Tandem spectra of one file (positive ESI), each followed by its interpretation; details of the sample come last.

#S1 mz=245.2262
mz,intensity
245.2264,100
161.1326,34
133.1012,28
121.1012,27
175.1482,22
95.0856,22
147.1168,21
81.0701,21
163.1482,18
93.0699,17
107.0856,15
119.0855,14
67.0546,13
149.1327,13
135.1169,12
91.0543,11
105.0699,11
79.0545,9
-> The ion is C18H29+. RT 7.3 min.
Annotated peaks: 245.2264 = precursor | 175.1482 = C13H19+ | 163.1482 = C12H19+ | 161.1326 = C12H17+ | 149.1327 = C11H17+ | 147.1168 = C11H15+ | 135.1169 = C10H15+ | 133.1012 = C10H13+ | 121.1012 = C9H13+ | 119.0855 = C9H11+ | 107.0856 = C8H11+ | 105.0699 = C8H9+ | 95.0856 = C7H11+ | 93.0699 = C7H9+ | 91.0543 = C7H7+ | 81.0701 = C6H9+ | 79.0545 = C6H7+ | 67.0546 = C5H7+

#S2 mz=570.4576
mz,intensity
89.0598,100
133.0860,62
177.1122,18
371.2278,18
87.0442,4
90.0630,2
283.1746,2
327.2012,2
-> Likely formula C29H60O9 ([M+NH4]+, ion C29H64NO9+). Likely class: Organooxygen compounds. RT 7.3 min.
Structure candidates for C29H60O9 [M+NH4]+, most likely first: CCCCCCCCCCCC(C)OCCOCCOCCOCCOCCOCCOCCOCCO: 0.26 | CCCCCCCCCCCCCOCCOCCOCCOCCOCCOCCOCCOCCO: 0.14 | CCCCCCCCCCC(CC)OCCOCCOCCOCCOCCOCCOCCOCCO (in silico): 0.04 | CCCCCCC(CCCCCC)OCCOCCOCCOCCOCCOCCOCCOCCO (in silico): 0.03 | other: 0.53
Annotated peaks: 371.2278 = C16H35O9+ | 177.1122 = C8H17O4+ | 133.0860 = C6H13O3+ | 89.0598 = C4H9O2+

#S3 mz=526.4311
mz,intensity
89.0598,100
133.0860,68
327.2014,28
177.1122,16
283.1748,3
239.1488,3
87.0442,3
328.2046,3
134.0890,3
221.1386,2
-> Likely formula C27H56O8 ([M+NH4]+, ion C27H60NO8+). Likely class: Organooxygen compounds. RT 7.4 min.
Structure candidates for C27H56O8 [M+NH4]+, most likely first: CCCCCCCCCCCCCOCCOCCOCCOCCOCCOCCOCCO: 0.19 | CCCCCCCCCCCC(C)OCCOCCOCCOCCOCCOCCOCCO (in silico): 0.10 | other: 0.71
Annotated peaks: 327.2014 = C14H31O8+

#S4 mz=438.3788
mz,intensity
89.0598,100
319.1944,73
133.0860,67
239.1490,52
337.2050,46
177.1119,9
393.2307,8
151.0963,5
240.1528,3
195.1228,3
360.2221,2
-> Likely formula C23H48O6 ([M+NH4]+, ion C23H52NO6+). RT 7.4 min.
Structure candidates for C23H48O6 [M+NH4]+, most likely first: 2-[2-[2-[2-(2-tridecoxyethoxy)ethoxy]ethoxy]ethoxy]ethanol, CCCCCCCCCCCCCOCCOCCOCCOCCOCCO: 0.14 | CCCCCCCCCCCC(C)OCCOCCOCCOCCOCCO (in silico): 0.09 | CCCCCCCC(CCCCC)OCCOCCOCCOCCOCCO: 0.03 | other: 0.74
Annotated peaks: 239.1490 = C10H23O6+ | 151.0963 = C6H15O4+

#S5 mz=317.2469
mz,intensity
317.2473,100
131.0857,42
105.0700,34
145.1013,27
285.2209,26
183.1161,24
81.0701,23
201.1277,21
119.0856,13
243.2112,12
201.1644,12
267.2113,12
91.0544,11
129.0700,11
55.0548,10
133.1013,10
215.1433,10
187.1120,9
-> The ion is C21H33O2+. RT 7.4 min.
Annotated peaks: 317.2473 = precursor | 285.2209 = C20H29O+ | 267.2113 = C20H27+ | 243.2112 = C18H27+ | 215.1433 = C15H19O+ | 201.1644 = C15H21+ | 201.1277 = C14H17O+ | 187.1120 = C13H15O+ | 145.1013 = C11H13+ | 133.1013 = C10H13+ | 131.0857 = C10H11+ | 129.0700 = C10H9+ | 119.0856 = C9H11+ | 105.0700 = C8H9+ | 91.0544 = C7H7+ | 81.0701 = C6H9+ | 55.0548 = C4H7+

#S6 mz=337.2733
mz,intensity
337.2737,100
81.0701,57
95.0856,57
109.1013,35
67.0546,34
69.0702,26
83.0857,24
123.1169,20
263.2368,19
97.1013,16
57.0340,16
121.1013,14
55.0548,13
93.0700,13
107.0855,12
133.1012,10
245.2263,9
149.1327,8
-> The ion is C21H37O3+. RT 7.4 min.
Annotated peaks: 337.2737 = precursor | 263.2368 = C18H31O+ | 245.2263 = C18H29+ | 149.1327 = C11H17+ | 133.1012 = C10H13+ | 123.1169 = C9H15+ | 121.1013 = C9H13+ | 109.1013 = C8H13+ | 107.0855 = C8H11+ | 97.1013 = C7H13+ | 95.0856 = C7H11+ | 93.0700 = C7H9+ | 83.0857 = C6H11+ | 81.0701 = C6H9+ | 69.0702 = C5H9+ | 67.0546 = C5H7+ | 57.0340 = C3H5O+ | 55.0548 = C4H7+

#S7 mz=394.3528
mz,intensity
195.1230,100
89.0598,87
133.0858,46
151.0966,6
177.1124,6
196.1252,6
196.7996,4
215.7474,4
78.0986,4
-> Likely formula C21H44O5 ([M+NH4]+, ion C21H48NO5+). RT 7.5 min.
Structure candidates for C21H44O5 [M+NH4]+, most likely first: 2-[2-[2-(2-tridecoxyethoxy)ethoxy]ethoxy]ethanol, CCCCCCCCCCCCCOCCOCCOCCOCCO: 0.13 | 2-[2-[2-(2-tridecan-7-yloxyethoxy)ethoxy]ethoxy]ethanol, CCCCCCC(CCCCCC)OCCOCCOCCOCCO: 0.06 | CCCCCCCCCCCC(C)OCCOCCOCCOCCO (in silico): 0.04 | other: 0.77
Annotated peaks: 195.1230 = C8H19O5+ | 151.0966 = C6H15O4+

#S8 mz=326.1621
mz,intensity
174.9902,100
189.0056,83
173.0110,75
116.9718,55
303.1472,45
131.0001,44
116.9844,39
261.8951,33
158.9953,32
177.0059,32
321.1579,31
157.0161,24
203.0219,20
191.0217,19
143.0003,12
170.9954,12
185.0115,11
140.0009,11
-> Unassigned. RT 7.5 min.

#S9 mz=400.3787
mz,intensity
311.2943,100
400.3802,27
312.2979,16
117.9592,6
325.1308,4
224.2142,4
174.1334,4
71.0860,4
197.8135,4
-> The ion is C24H50NO3+. RT 7.6 min.
Structure candidates for C24H50NO3 [M]+, most likely first: 2-hydroxyethyl-dimethyl-(2-octadecanoyloxyethyl)azanium, CCCCCCCCCCCCCCCCCC(=O)OCC[N+](C)(C)CCO: 0.40 | other: 0.60
Annotated peaks: 400.3802 = precursor | 311.2943 = C20H39O2+

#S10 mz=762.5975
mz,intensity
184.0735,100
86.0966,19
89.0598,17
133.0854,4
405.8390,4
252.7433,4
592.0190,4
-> Fragments are those of a phosphatidylcholine. Mass fits PC 34:0, C42H84NO8P, as [M+H]+. RT 7.6 min.
Annotated peaks: 184.0735 = C5H15NO4P+ | 86.0966 = C5H12N+

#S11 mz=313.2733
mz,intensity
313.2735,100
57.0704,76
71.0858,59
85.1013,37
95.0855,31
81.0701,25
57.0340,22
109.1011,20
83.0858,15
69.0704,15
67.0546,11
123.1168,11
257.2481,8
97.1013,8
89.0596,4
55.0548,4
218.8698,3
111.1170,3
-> The ion is C19H37O3+. RT 7.6 min.
Annotated peaks: 313.2735 = precursor | 257.2481 = C16H33O2+ | 123.1168 = C9H15+ | 109.1011 = C8H13+ | 97.1013 = C7H13+ | 95.0855 = C7H11+ | 85.1013 = C6H13+ | 83.0858 = C6H11+ | 81.0701 = C6H9+ | 71.0858 = C5H11+ | 69.0704 = C5H9+ | 67.0546 = C5H7+ | 57.0704 = C4H9+ | 57.0340 = C3H5O+ | 55.0548 = C4H7+

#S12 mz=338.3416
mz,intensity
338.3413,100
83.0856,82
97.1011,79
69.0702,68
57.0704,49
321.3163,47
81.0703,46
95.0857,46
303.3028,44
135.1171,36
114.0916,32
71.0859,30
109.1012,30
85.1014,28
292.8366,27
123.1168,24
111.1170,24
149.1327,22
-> [M+H]+ of FA 22:1 amide, C22H43NO; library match, given at the level the spectrum supports. RT 7.6 min.
Annotated peaks: 338.3413 = precursor | 321.3163 = C22H41O+ | 149.1327 = C11H17+ | 135.1171 = C10H15+ | 123.1168 = C9H15+ | 114.0916 = C6H12NO+ | 111.1170 = C8H15+ | 109.1012 = C8H13+ | 97.1011 = C7H13+ | 95.0857 = C7H11+ | 85.1014 = C6H13+ | 83.0856 = C6H11+ | 81.0703 = C6H9+ | 71.0859 = C5H11+ | 69.0702 = C5H9+ | 57.0704 = C4H9+

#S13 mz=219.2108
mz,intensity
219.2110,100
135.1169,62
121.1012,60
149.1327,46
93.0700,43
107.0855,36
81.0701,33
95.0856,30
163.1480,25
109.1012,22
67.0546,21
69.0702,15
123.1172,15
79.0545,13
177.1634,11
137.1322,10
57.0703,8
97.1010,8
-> The ion is C16H27+. RT 7.6 min.
Annotated peaks: 219.2110 = precursor | 177.1634 = C13H21+ | 163.1480 = C12H19+ | 149.1327 = C11H17+ | 137.1322 = C10H17+ | 135.1169 = C10H15+ | 123.1172 = C9H15+ | 121.1012 = C9H13+ | 109.1012 = C8H13+ | 107.0855 = C8H11+ | 97.1010 = C7H13+ | 95.0856 = C7H11+ | 93.0700 = C7H9+ | 81.0701 = C6H9+ | 79.0545 = C6H7+ | 69.0702 = C5H9+ | 67.0546 = C5H7+ | 57.0703 = C4H9+

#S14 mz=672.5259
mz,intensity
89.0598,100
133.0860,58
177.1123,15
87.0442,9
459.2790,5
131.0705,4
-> Likely formula C34H70O11 ([M+NH4]+, ion C34H74NO11+). RT 7.7 min.
Structure candidates for C34H70O11 [M+NH4]+, most likely first: CCCCCCCCCCCCCCOCCOCCOCCOCCOCCOCCOCCOCCOCCOCCO: 0.28 | CCCCCCCCCCCCC(C)OCCOCCOCCOCCOCCOCCOCCOCCOCCOCCO (in silico): 0.05 | other: 0.67
Annotated peaks: 459.2790 = C20H43O11+ | 177.1123 = C8H17O4+ | 133.0860 = C6H13O3+ | 89.0598 = C4H9O2+ | 87.0442 = C4H7O2+

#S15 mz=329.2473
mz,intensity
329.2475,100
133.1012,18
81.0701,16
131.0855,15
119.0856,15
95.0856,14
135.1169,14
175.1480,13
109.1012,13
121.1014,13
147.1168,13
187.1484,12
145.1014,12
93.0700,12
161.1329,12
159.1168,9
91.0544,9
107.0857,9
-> The ion is C22H33O2+. Likely class: Fatty Acyls. RT 7.7 min.
Annotated peaks: 329.2475 = precursor | 187.1484 = C14H19+ | 175.1480 = C13H19+ | 161.1329 = C12H17+ | 159.1168 = C12H15+ | 147.1168 = C11H15+ | 145.1014 = C11H13+ | 135.1169 = C10H15+ | 133.1012 = C10H13+ | 131.0855 = C10H11+ | 121.1014 = C9H13+ | 119.0856 = C9H11+ | 109.1012 = C8H13+ | 107.0857 = C8H11+ | 95.0856 = C7H11+ | 93.0700 = C7H9+ | 91.0544 = C7H7+ | 81.0701 = C6H9+

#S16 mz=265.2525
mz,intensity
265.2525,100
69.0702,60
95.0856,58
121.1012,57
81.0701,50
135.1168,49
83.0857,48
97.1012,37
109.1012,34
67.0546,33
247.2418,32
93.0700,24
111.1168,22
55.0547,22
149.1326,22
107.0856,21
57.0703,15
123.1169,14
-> The ion is C18H33O+. Likely class: Fatty Acyls. RT 7.8 min.
Annotated peaks: 265.2525 = precursor | 247.2418 = C18H31+ | 149.1326 = C11H17+ | 135.1168 = C10H15+ | 123.1169 = C9H15+ | 121.1012 = C9H13+ | 111.1168 = C8H15+ | 109.1012 = C8H13+ | 107.0856 = C8H11+ | 97.1012 = C7H13+ | 95.0856 = C7H11+ | 93.0700 = C7H9+ | 83.0857 = C6H11+ | 81.0701 = C6H9+ | 69.0702 = C5H9+ | 67.0546 = C5H7+ | 57.0703 = C4H9+ | 55.0547 = C4H7+

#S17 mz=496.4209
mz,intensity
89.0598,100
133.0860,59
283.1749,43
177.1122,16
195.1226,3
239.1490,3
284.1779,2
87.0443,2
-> Likely formula C26H54O7 ([M+NH4]+, ion C26H58NO7+). RT 7.8 min.
Structure candidates for C26H54O7 [M+NH4]+, most likely first: 3,6,9,12,15,18-Hexaoxadotriacontan-1-ol, CCCCCCCCCCCCCCOCCOCCOCCOCCOCCOCCO: 0.30 | CCCCCCCCCCCCC(C)OCCOCCOCCOCCOCCOCCO (in silico): 0.07 | other: 0.63
Annotated peaks: 283.1749 = C12H27O7+

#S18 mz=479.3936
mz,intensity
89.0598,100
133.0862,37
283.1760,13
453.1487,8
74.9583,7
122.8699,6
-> Likely formula C26H54O7 ([M+H]+, ion C26H55O7+). RT 7.8 min.
Structure candidates for C26H54O7 [M+H]+, most likely first: 3,6,9,12,15,18-Hexaoxadotriacontan-1-ol, CCCCCCCCCCCCCCOCCOCCOCCOCCOCCOCCO: 0.29 | CCCCCCCCCCCCC(C)OCCOCCOCCOCCOCCOCCO (in silico): 0.05 | other: 0.66
Annotated peaks: 283.1760 = C12H27O7+

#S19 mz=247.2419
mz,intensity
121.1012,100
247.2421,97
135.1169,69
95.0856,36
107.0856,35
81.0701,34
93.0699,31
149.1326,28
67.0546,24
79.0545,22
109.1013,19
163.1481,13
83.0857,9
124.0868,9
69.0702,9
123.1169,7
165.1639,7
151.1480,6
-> The ion is C18H31+. RT 7.8 min.
Annotated peaks: 247.2421 = precursor | 165.1639 = C12H21+ | 163.1481 = C12H19+ | 151.1480 = C11H19+ | 149.1326 = C11H17+ | 135.1169 = C10H15+ | 123.1169 = C9H15+ | 121.1012 = C9H13+ | 109.1013 = C8H13+ | 107.0856 = C8H11+ | 95.0856 = C7H11+ | 93.0699 = C7H9+ | 83.0857 = C6H11+ | 81.0701 = C6H9+ | 79.0545 = C6H7+ | 69.0702 = C5H9+ | 67.0546 = C5H7+

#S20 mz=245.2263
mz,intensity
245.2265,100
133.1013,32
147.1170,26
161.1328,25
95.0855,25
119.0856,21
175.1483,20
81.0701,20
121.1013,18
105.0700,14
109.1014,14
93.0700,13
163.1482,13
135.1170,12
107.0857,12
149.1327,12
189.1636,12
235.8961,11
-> The ion is C18H29+. RT 7.8 min.
Annotated peaks: 245.2265 = precursor | 189.1636 = C14H21+ | 175.1483 = C13H19+ | 163.1482 = C12H19+ | 161.1328 = C12H17+ | 149.1327 = C11H17+ | 147.1170 = C11H15+ | 135.1170 = C10H15+ | 133.1013 = C10H13+ | 121.1013 = C9H13+ | 119.0856 = C9H11+ | 109.1014 = C8H13+ | 107.0857 = C8H11+ | 105.0700 = C8H9+ | 95.0855 = C7H11+ | 93.0700 = C7H9+ | 81.0701 = C6H9+

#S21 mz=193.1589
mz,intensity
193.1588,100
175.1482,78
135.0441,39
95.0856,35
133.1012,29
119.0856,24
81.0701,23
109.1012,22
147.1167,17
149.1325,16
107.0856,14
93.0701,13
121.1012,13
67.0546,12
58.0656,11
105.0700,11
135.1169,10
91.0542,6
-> The ion is C13H21O+. RT 7.9 min.
Annotated peaks: 193.1588 = precursor | 175.1482 = C13H19+ | 149.1325 = C11H17+ | 147.1167 = C11H15+ | 135.1169 = C10H15+ | 133.1012 = C10H13+ | 121.1012 = C9H13+ | 119.0856 = C9H11+ | 109.1012 = C8H13+ | 107.0856 = C8H11+ | 105.0700 = C8H9+ | 95.0856 = C7H11+ | 93.0701 = C7H9+ | 91.0542 = C7H7+ | 81.0701 = C6H9+ | 67.0546 = C5H7+

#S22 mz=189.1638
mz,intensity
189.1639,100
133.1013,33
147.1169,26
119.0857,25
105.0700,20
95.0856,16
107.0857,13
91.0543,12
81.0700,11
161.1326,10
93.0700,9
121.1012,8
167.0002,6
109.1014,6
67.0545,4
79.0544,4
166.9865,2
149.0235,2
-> The ion is C14H21+. RT 7.9 min.
Annotated peaks: 189.1639 = precursor | 161.1326 = C12H17+ | 147.1169 = C11H15+ | 133.1013 = C10H13+ | 121.1012 = C9H13+ | 119.0857 = C9H11+ | 109.1014 = C8H13+ | 107.0857 = C8H11+ | 105.0700 = C8H9+ | 95.0856 = C7H11+ | 93.0700 = C7H9+ | 91.0543 = C7H7+ | 81.0700 = C6H9+ | 79.0544 = C6H7+ | 67.0545 = C5H7+

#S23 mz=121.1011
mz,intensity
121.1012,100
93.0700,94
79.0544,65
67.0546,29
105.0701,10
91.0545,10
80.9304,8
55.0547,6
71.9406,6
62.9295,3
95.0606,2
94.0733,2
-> The ion is C9H13+. RT 7.9 min.
Annotated peaks: 121.1012 = precursor | 105.0701 = C8H9+ | 93.0700 = C7H9+ | 91.0545 = C7H7+ | 79.0544 = C6H7+ | 67.0546 = C5H7+ | 55.0547 = C4H7+

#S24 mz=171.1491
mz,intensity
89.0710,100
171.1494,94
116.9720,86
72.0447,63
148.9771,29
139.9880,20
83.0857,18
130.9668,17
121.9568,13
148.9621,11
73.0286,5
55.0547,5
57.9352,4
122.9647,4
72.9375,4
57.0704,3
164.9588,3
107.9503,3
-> Likely formula C9H18N2O ([M+H]+, ion C9H19N2O+). RT 8.0 min.
Structure candidates for C9H18N2O [M+H]+, most likely first: 3-Cyclohexyl-1,1-dimethylurea, CN(C)C(=O)NC1CCCCC1: 0.34 | 1-Cyclohexyl-3-ethylurea, CCNC(=O)NC1CCCCC1: 0.04 | other: 0.62
Annotated peaks: 171.1494 = precursor | 89.0710 = C3H9N2O+ | 83.0857 = C6H11+ | 72.0447 = C3H6NO+ | 55.0547 = C4H7+

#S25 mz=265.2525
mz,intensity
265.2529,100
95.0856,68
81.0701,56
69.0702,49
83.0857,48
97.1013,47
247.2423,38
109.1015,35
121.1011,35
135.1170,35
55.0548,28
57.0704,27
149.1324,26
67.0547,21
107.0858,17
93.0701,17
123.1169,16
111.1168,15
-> The ion is C18H33O+. Likely class: Fatty Acyls. RT 8.3 min.
Annotated peaks: 265.2529 = precursor | 247.2423 = C18H31+ | 149.1324 = C11H17+ | 135.1170 = C10H15+ | 123.1169 = C9H15+ | 121.1011 = C9H13+ | 111.1168 = C8H15+ | 109.1015 = C8H13+ | 107.0858 = C8H11+ | 97.1013 = C7H13+ | 95.0856 = C7H11+ | 93.0701 = C7H9+ | 83.0857 = C6H11+ | 81.0701 = C6H9+ | 69.0702 = C5H9+ | 67.0547 = C5H7+ | 57.0704 = C4H9+ | 55.0548 = C4H7+

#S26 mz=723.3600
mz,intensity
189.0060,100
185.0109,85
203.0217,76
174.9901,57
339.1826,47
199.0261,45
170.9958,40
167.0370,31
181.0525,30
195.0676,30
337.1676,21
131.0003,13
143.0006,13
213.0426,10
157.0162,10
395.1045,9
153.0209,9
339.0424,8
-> Not annotated. RT 8.3 min.

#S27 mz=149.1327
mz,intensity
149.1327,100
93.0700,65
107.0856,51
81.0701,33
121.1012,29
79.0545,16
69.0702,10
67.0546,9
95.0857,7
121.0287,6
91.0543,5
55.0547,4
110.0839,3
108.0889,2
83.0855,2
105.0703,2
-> The ion is C11H17+. RT 8.3 min.
Annotated peaks: 149.1327 = precursor | 121.1012 = C9H13+ | 107.0856 = C8H11+ | 95.0857 = C7H11+ | 93.0700 = C7H9+ | 91.0543 = C7H7+ | 81.0701 = C6H9+ | 79.0545 = C6H7+ | 69.0702 = C5H9+ | 67.0546 = C5H7+ | 55.0547 = C4H7+

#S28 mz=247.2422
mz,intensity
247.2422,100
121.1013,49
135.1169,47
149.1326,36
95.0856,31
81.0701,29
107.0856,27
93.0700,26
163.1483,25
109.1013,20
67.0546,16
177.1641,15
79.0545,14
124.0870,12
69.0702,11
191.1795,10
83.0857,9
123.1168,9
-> The ion is C18H31+. RT 8.4 min.
Annotated peaks: 247.2422 = precursor | 191.1795 = C14H23+ | 177.1641 = C13H21+ | 163.1483 = C12H19+ | 149.1326 = C11H17+ | 135.1169 = C10H15+ | 123.1168 = C9H15+ | 121.1013 = C9H13+ | 109.1013 = C8H13+ | 107.0856 = C8H11+ | 95.0856 = C7H11+ | 93.0700 = C7H9+ | 83.0857 = C6H11+ | 81.0701 = C6H9+ | 79.0545 = C6H7+ | 69.0702 = C5H9+ | 67.0546 = C5H7+

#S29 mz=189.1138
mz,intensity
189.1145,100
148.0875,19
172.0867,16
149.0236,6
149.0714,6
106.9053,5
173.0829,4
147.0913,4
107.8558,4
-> The ion is C10H13N4+. RT 8.5 min.
Annotated peaks: 189.1145 = precursor | 173.0829 = C9H9N4+ | 172.0867 = C10H10N3+ | 148.0875 = C8H10N3+ | 147.0913 = C9H11N2+

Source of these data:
Sample origin: Mus musculus
Acquired on: Q Exactive
Preparation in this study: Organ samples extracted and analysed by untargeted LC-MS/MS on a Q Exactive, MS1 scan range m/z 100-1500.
Material: trachea
Sex: female
Title: ABX 3D Mouse Plates 22-28
